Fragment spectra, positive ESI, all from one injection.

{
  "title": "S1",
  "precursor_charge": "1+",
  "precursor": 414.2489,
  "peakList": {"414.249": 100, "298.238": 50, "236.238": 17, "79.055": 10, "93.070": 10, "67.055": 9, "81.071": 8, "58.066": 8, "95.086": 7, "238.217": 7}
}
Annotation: C21H36NO7+ fits the precursor and fragments; [M+H]+ of C21H35NO7. Structure not assigned. CE 27.5.
Assigned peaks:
  414.249: precursor
  298.238: C17H32NO3+ loss of C4H4O4
  238.217: C15H28NO+ loss of C6H8O6
  236.238: C16H30N+ loss of C5H6O7
  95.086: C7H11+
  93.070: C7H9+
  81.071: C6H9+
  79.055: C6H7+
  67.055: C5H7+
  58.066: C3H8N+

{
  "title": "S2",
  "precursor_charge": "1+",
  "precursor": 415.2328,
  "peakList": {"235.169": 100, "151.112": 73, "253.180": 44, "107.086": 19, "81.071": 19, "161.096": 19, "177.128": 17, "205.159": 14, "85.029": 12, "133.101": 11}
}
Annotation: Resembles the [M+H]+ spectrum of icariside B5 (CC1=CC(=O)CC(C)(C)C1(O)CCC(C)OC1OC(CO)C(O)C(O)C1O, m/z 389.2170); the precursor differs by +C2H2. 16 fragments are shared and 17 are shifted. So [M+H]+ of C21H34O8. Probably C2H2 more (two carbons and a double bond); the site is not known. Treat the relationship as a lead only. CE 27.5.
Assigned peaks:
  253.180: C15H25O3+ loss of C6H10O5
  235.169: C15H23O2+ loss of C6H12O6
  177.128: C12H17O+
  161.096: C11H13O+
  151.112: C10H15O+
  133.101: C10H13+
  107.086: C8H11+
  85.029: C4H5O2+
  81.071: C6H9+

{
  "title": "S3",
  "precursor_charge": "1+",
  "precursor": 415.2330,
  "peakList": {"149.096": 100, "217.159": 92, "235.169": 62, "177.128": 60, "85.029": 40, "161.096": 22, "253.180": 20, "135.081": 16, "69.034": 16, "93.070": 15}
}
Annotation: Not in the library, but it fragments like icariside B5 (CC1=CC(=O)CC(C)(C)C1(O)CCC(C)OC1OC(CO)C(O)C(O)C1O) offset by +26.0157 = +C2H2. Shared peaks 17, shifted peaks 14. So [M+H]+ of C21H34O8. The formula is firmer than the structure. CE 27.5.
Assigned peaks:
  253.180: C15H25O3+ loss of C6H10O5
  235.169: C15H23O2+ loss of C6H12O6
  217.159: C15H21O+ loss of C6H14O7
  177.128: C12H17O+
  161.096: C11H13O+
  149.096: C10H13O+
  135.081: C9H11O+
  93.070: C7H9+
  85.029: C4H5O2+
  69.034: C4H5O+

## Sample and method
Organism listed for the study: Solanum nigrum
Acquired on: Q Exactive
Dataset: Reference metabolome of Solanum nigrum, several tissues, redundant spectra removed
